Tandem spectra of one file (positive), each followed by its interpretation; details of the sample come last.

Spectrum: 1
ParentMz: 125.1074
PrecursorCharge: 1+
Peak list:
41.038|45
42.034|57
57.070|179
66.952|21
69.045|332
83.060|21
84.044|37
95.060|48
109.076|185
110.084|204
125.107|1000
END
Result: Ion formula C7H13N2+; adduct and structure open. Likely class: Azoles. Confidence 1.00. RT = 700 s CE 35.
Assigned peaks: 41.038 C3H5+ (loss of C4H8N2) | 42.034 C2H4N+ (loss of C5H9N) | 57.070 C4H9+ (loss of C3H4N2) | 69.045 C3H5N2+ (loss of C4H8) | 83.060 C4H7N2+ (loss of C3H6) | 95.060 C5H7N2+ (loss of C2H6) | 109.076 C6H9N2+ (loss of CH4) | 125.107 C7H13N2+ precursor

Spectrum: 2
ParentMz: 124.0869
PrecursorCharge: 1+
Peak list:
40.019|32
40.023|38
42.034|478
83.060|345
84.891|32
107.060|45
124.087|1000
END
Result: Ion formula C6H10N3+; adduct and structure open. Confidence 1.00. RT = 700 s CE 35.
Assigned peaks: 40.019 C2H2N+ (loss of C4H8N2) | 42.034 C2H4N+ (loss of C4H6N2) | 83.060 C4H7N2+ (loss of C2H3N) | 107.060 C6H7N2+ (loss of NH3) | 124.087 C6H10N3+ precursor

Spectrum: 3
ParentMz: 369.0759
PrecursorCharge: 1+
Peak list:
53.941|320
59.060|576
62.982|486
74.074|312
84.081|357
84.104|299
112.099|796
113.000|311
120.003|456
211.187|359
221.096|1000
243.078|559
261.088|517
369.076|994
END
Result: Likely formula C10H22N2O7S2 ([M+Na]+, ion C10H22N2NaO7S2+). Another ion of the same compound would help confirm this. Confidence 0.91. RT = 701 s CE 35.
Assigned peaks: 59.060 C2H7N2+ | 84.081 C5H10N+ | 120.003 C7H4S+• | 221.096 C8H17N2O3S+ | 261.088 C8H18N2NaO4S+ | 369.076 C10H22N2NaO7S2+ precursor

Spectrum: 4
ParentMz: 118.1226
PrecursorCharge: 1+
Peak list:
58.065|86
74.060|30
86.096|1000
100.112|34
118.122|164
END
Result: Ion formula C6H16NO+; adduct and structure open. Confidence 1.00. RT = 702 s CE 35.
Assigned peaks: 58.065 C3H8N+ (loss of C3H8O) | 86.096 C5H12N+ (loss of CH4O) | 118.122 C6H16NO+ precursor

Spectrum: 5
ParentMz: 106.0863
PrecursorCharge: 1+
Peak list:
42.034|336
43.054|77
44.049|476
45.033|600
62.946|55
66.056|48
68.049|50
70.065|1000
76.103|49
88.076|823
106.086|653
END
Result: Level 2: Diethanolamine | C4H11NO2 | [M+H]+ | OCCNCCO No standard was run, so an isomer is possible. (Organic nitrogen compounds / Organonitrogen compounds). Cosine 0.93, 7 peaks. RT = 702 s CE 35.
Assigned peaks: 42.034 C2H4N+ (loss of C2H8O2) | 43.054 C3H7+ (loss of CH5NO2) | 44.049 C2H6N+ (loss of C2H6O2) | 45.033 C2H5O+ (loss of C2H7NO) | 70.065 C4H8N+ (loss of 2 H2O) | 88.076 C4H10NO+ (loss of H2O) | 106.086 C4H12NO2+ precursor

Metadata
Organism or sample type: Homo sapiens
MS platform: Thermo Orbitrap Fusion Lumos Tribrid
Run details: treatment: untreated control; material: CAR-T cells; health: leukemia, short-term responder to CD19 CAR T therapy; method: HILIC positive mode; outcome: Short term responders
Dataset: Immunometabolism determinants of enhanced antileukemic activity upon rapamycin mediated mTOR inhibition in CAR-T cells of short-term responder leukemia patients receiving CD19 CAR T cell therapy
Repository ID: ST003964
